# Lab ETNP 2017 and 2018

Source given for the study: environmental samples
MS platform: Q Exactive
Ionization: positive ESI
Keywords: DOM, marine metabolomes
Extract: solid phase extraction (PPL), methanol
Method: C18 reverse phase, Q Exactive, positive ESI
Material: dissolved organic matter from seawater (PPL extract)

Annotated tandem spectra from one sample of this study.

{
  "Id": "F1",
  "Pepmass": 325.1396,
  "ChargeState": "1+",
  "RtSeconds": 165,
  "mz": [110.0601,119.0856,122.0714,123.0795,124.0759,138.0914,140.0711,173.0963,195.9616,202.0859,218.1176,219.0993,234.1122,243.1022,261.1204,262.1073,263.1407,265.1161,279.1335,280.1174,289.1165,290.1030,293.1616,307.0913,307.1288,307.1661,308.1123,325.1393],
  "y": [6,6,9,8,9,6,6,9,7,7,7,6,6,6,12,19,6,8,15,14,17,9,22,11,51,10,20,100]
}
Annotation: Composition C15H21N2O6+; not identified further. (p = 0.99).
Fragment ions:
110.0601: C6H8NO+
119.0856: C9H11+
124.0759: C7H10NO+
138.0914: C8H12NO+
140.0711: C7H10NO2+
173.0963: C12H13O+
202.0859: C12H12NO2+
218.1176: C13H16NO2+
234.1122: C13H16NO3+ (loss of C2H5NO3)
262.1073: C14H16NO4+ (loss of CH5NO2)
279.1335: C14H19N2O4+ (loss of CH2O2)
280.1174: C14H18NO5+ (loss of CH3NO)
290.1030: C15H16NO5+ (loss of H2O + NH3)
307.1288: C15H19N2O5+ (loss of H2O)
308.1123: C15H18NO6+ (loss of NH3)
325.1393: precursor

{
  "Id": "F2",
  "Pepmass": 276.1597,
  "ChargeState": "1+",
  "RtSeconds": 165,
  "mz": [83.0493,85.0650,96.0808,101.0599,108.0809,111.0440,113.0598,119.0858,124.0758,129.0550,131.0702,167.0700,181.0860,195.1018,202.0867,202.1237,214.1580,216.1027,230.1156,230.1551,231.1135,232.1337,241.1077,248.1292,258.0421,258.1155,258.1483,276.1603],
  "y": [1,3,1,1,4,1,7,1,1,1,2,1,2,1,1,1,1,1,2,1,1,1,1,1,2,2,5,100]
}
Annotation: Composition C16H22NO3+; not identified further. (p = 1.00).
Fragment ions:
83.0493: C5H7O+
85.0650: C5H9O+
96.0808: C6H10N+
101.0599: C5H9O2+
108.0809: C7H10N+
111.0440: C6H7O2+
113.0598: C6H9O2+
119.0858: C9H11+
124.0758: C7H10NO+
129.0550: C6H9O3+
131.0702: C6H11O3+
167.0700: C9H11O3+
181.0860: C10H13O3+ (loss of C6H9N)
195.1018: C11H15O3+ (loss of C5H7N)
202.0867: C12H12NO2+ (loss of C4H10O)
202.1237: C13H16NO+ (loss of C3H6O2)
216.1027: C13H14NO2+ (loss of C3H8O)
230.1551: C15H20NO+ (loss of CH2O2)
232.1337: C14H18NO2+ (loss of C2H4O)
248.1292: C14H18NO3+ (loss of C2H4)
258.1483: C16H20NO2+ (loss of H2O)
276.1603: precursor

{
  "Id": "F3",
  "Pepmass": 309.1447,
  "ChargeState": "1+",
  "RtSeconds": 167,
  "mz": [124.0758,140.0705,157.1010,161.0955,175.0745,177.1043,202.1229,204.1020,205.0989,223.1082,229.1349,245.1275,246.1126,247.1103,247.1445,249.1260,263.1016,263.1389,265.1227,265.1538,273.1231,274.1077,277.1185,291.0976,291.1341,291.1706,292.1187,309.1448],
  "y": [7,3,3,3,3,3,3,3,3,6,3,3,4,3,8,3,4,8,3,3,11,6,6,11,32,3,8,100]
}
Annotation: Composition C15H21N2O5+; not identified further. (p = 0.99).
Fragment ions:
124.0758: C7H10NO+
140.0705: C7H10NO2+
157.1010: C12H13+
161.0955: C11H13O+
175.0745: C11H11O2+
202.1229: C13H16NO+
204.1020: C12H14NO2+
223.1082: C11H15N2O3+ (loss of C4H6O2)
246.1126: C14H16NO3+ (loss of CH5NO2)
247.1445: C14H19N2O2+ (loss of CH2O3)
263.1389: C14H19N2O3+ (loss of CH2O2)
273.1231: C15H17N2O3+ (loss of 2 H2O)
274.1077: C15H16NO4+ (loss of H2O + NH3)
277.1185: C14H17N2O4+ (loss of CH4O)
291.1341: C15H19N2O4+ (loss of H2O)
292.1187: C15H18NO5+ (loss of NH3)
309.1448: precursor

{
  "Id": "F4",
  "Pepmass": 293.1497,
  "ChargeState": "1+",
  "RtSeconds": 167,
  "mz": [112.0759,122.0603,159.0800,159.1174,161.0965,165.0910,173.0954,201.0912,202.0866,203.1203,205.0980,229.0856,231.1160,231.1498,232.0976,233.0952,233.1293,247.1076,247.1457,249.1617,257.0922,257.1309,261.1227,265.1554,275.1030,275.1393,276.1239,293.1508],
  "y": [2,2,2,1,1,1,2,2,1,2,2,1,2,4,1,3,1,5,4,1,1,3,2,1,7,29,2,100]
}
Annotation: Composition C15H21N2O4+; not identified further. (p = 0.99).
Fragment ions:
112.0759: C6H10NO+
122.0603: C7H8NO+
159.0800: C11H11O+
159.1174: C12H15+
161.0965: C11H13O+
165.0910: C10H13O2+
173.0954: C12H13O+
201.0912: C13H13O2+ (loss of C2H8N2O2)
202.0866: C12H12NO2+ (loss of C3H9NO2)
205.0980: C11H13N2O2+ (loss of C4H8O2)
229.0856: C14H13O3+ (loss of CH8N2O)
231.1498: C14H19N2O+ (loss of CH2O3)
232.0976: C13H14NO3+ (loss of C2H7NO)
233.1293: C13H17N2O2+ (loss of C2H4O2)
247.1076: C13H15N2O3+ (loss of C2H6O)
261.1227: C14H17N2O3+ (loss of CH4O)
265.1554: C14H21N2O3+ (loss of CO)
275.1393: C15H19N2O3+ (loss of H2O)
276.1239: C15H18NO4+ (loss of NH3)
293.1508: precursor

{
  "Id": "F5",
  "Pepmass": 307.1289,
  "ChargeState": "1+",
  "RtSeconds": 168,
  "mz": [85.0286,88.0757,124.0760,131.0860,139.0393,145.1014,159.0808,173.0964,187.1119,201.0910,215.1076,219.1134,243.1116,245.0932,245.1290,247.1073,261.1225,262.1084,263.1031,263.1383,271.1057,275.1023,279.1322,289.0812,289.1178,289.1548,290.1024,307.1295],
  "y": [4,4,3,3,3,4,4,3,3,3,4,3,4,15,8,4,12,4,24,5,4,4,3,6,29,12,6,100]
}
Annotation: Composition C15H19N2O5+; not identified further. (p = 1.00).
Fragment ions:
85.0286: C4H5O2+
88.0757: C4H10NO+
124.0760: C7H10NO+
131.0860: C10H11+
139.0393: C7H7O3+
159.0808: C11H11O+
173.0964: C12H13O+
187.1119: C13H15O+
201.0910: C13H13O2+
215.1076: C14H15O2+ (loss of CH4N2O3)
219.1134: C12H15N2O2+ (loss of C3H4O3)
245.0932: C13H13N2O3+ (loss of C2H6O2)
245.1290: C14H17N2O2+ (loss of CH2O3)
247.1073: C13H15N2O3+ (loss of C2H4O2)
262.1084: C14H16NO4+ (loss of CH3NO)
263.1031: C13H15N2O4+ (loss of C2H4O)
263.1383: C14H19N2O3+ (loss of CO2)
275.1023: C14H15N2O4+ (loss of CH4O)
289.1178: C15H17N2O4+ (loss of H2O)
290.1024: C15H16NO5+ (loss of NH3)
307.1295: precursor

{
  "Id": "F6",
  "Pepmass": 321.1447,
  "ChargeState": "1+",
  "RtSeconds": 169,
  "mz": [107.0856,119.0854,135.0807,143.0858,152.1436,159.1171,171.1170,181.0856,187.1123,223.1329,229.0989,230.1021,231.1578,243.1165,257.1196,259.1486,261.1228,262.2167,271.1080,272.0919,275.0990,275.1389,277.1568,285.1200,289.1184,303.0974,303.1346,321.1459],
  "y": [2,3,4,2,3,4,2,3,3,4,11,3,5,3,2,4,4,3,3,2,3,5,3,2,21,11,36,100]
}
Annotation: Composition C16H21N2O5+; not identified further. (p = 1.00).
Fragment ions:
107.0856: C8H11+
119.0854: C9H11+
135.0807: C9H11O+
143.0858: C11H11+
152.1436: C10H18N+
159.1171: C12H15+
171.1170: C13H15+
181.0856: C10H13O3+
187.1123: C13H15O+
223.1329: C13H19O3+ (loss of C3H2N2O2)
261.1228: C14H17N2O3+ (loss of C2H4O2)
271.1080: C15H15N2O3+ (loss of CH6O2)
272.0919: C15H14NO4+ (loss of CH7NO)
275.1389: C15H19N2O3+ (loss of CH2O2)
289.1184: C15H17N2O4+ (loss of CH4O)
303.1346: C16H19N2O4+ (loss of H2O)
321.1459: precursor

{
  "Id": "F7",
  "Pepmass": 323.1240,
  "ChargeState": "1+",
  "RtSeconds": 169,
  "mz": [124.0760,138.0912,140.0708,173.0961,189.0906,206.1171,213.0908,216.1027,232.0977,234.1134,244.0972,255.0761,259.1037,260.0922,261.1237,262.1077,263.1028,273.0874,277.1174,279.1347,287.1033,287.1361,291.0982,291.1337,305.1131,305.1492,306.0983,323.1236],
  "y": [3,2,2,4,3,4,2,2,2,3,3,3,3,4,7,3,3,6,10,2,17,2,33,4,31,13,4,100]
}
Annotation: Composition C15H19N2O6+; not identified further. (p = 0.99).
Fragment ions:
124.0760: C7H10NO+
138.0912: C8H12NO+
140.0708: C7H10NO2+
173.0961: C12H13O+
189.0906: C12H13O2+
206.1171: C12H16NO2+
213.0908: C14H13O2+
216.1027: C13H14NO2+
232.0977: C13H14NO3+ (loss of C2H5NO3)
234.1134: C13H16NO3+ (loss of C2H3NO3)
244.0972: C14H14NO3+ (loss of CH5NO3)
255.0761: C14H11N2O3+ (loss of CH8O3)
260.0922: C14H14NO4+ (loss of CH5NO2)
261.1237: C14H17N2O3+ (loss of CH2O3)
262.1077: C14H16NO4+ (loss of CH3NO2)
263.1028: C13H15N2O4+ (loss of C2H4O2)
273.0874: C14H13N2O4+ (loss of CH6O2)
279.1347: C14H19N2O4+ (loss of CO2)
287.1033: C15H15N2O4+ (loss of 2 H2O)
291.0982: C14H15N2O5+ (loss of CH4O)
305.1131: C15H17N2O5+ (loss of H2O)
306.0983: C15H16NO6+ (loss of NH3)
323.1236: precursor

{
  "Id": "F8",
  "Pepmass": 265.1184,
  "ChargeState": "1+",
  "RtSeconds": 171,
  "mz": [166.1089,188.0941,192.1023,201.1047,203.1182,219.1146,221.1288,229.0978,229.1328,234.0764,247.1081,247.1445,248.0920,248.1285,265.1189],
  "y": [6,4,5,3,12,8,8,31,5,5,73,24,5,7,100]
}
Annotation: Composition C13H17N2O4+; not identified further. (p = 1.00).
Fragment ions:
192.1023: C11H14NO2+ (loss of C2H3NO2)
203.1182: C12H15N2O+ (loss of CH2O3)
221.1288: C12H17N2O2+ (loss of CO2)
229.0978: C13H13N2O2+ (loss of 2 H2O)
234.0764: C12H12NO4+ (loss of CH5N)
247.1081: C13H15N2O3+ (loss of H2O)
248.0920: C13H14NO4+ (loss of NH3)
265.1189: precursor

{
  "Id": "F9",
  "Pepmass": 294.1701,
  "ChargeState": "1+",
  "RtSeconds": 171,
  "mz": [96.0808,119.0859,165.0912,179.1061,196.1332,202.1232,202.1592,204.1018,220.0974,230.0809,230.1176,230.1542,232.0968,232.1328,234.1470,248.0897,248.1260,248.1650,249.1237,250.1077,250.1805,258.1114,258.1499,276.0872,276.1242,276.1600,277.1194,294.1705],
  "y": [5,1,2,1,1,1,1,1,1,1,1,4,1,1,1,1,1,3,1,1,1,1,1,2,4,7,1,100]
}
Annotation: Composition C16H24NO4+; not identified further. (p = 1.00).
Fragment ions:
96.0808: C6H10N+
119.0859: C9H11+
165.0912: C10H13O2+
179.1061: C11H15O2+
196.1332: C11H18NO2+ (loss of C5H6O2)
202.1232: C13H16NO+ (loss of C3H8O3)
202.1592: C14H20N+ (loss of C2H4O4)
204.1018: C12H14NO2+ (loss of C4H10O2)
220.0974: C12H14NO3+ (loss of C4H10O)
230.1176: C14H16NO2+ (loss of C2H8O2)
230.1542: C15H20NO+ (loss of CH2O2 + H2O)
232.0968: C13H14NO3+ (loss of C3H10O)
232.1328: C14H18NO2+ (loss of C2H6O2)
248.1650: C15H22NO2+ (loss of CH2O2)
250.1077: C13H16NO4+ (loss of C3H8)
250.1805: C15H24NO2+ (loss of CO2)
258.1499: C16H20NO2+ (loss of 2 H2O)
276.1600: C16H22NO3+ (loss of H2O)
294.1705: precursor

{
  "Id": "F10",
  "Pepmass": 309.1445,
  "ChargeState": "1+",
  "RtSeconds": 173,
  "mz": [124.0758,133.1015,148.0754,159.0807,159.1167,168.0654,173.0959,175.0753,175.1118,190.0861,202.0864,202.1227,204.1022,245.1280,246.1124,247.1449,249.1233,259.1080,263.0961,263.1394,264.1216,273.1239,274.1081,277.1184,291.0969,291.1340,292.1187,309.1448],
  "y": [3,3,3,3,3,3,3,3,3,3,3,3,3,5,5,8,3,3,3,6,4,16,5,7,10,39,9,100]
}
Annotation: Composition C15H21N2O5+; not identified further. (p = 0.99).
Fragment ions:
124.0758: C7H10NO+
133.1015: C10H13+
148.0754: C9H10NO+
159.0807: C11H11O+
159.1167: C12H15+
168.0654: C8H10NO3+
173.0959: C12H13O+
175.0753: C11H11O2+
175.1118: C12H15O+
190.0861: C11H12NO2+
202.0864: C12H12NO2+
202.1227: C13H16NO+
204.1022: C12H14NO2+
245.1280: C14H17N2O2+ (loss of CH2O2 + H2O)
246.1124: C14H16NO3+ (loss of CH5NO2)
247.1449: C14H19N2O2+ (loss of CH2O3)
249.1233: C13H17N2O3+ (loss of C2H4O2)
259.1080: C14H15N2O3+ (loss of CH6O2)
263.1394: C14H19N2O3+ (loss of CH2O2)
273.1239: C15H17N2O3+ (loss of 2 H2O)
274.1081: C15H16NO4+ (loss of H2O + NH3)
277.1184: C14H17N2O4+ (loss of CH4O)
291.1340: C15H19N2O4+ (loss of H2O)
292.1187: C15H18NO5+ (loss of NH3)
309.1448: precursor

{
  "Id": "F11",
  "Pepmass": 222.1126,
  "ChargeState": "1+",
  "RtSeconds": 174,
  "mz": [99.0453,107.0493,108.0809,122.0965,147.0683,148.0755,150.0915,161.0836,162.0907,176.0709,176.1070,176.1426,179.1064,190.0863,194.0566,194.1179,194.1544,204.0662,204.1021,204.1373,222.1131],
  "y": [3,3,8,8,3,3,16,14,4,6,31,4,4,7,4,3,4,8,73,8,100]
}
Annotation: Likely formula C12H15NO3 ([M+H]+, ion C12H16NO3+). (p = 0.88).
Fragment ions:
107.0493: C7H7O+
108.0809: C7H10N+
122.0965: C8H12N+
148.0755: C9H10NO+ (loss of C3H6O2)
150.0915: C9H12NO+ (loss of C3H4O2)
161.0836: C10H11NO+•
162.0907: C10H12NO+ (loss of C2H4O2)
176.0709: C10H10NO2+ (loss of C2H6O)
176.1070: C11H14NO+ (loss of CH2O2)
179.1064: C11H15O2+ (loss of HNCO)
190.0863: C11H12NO2+ (loss of CH4O)
194.1179: C11H16NO2+ (loss of CO)
204.1021: C12H14NO2+ (loss of H2O)
222.1131: precursor

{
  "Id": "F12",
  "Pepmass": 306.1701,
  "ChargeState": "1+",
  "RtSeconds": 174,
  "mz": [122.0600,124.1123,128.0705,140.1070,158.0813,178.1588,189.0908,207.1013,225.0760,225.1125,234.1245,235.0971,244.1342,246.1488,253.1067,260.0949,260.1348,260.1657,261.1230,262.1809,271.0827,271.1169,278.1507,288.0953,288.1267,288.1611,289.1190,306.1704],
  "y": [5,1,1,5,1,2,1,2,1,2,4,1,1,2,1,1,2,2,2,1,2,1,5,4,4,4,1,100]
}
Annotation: Composition C17H24NO4+; not identified further. (p = 0.99).
Fragment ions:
122.0600: C7H8NO+
124.1123: C8H14N+
128.0705: C6H10NO2+
140.1070: C8H14NO+
158.0813: C7H12NO3+
178.1588: C12H20N+
189.0908: C12H13O2+
207.1013: C12H15O3+ (loss of C5H9NO)
225.1125: C12H17O4+ (loss of C5H7N)
234.1245: C14H18O3+•
235.0971: C13H15O4+ (loss of C4H9N)
244.1342: C15H18NO2+ (loss of C2H6O2)
246.1488: C15H20NO2+ (loss of C2H4O2)
262.1809: C16H24NO2+ (loss of CO2)
278.1507: C16H22O4+•
306.1704: precursor
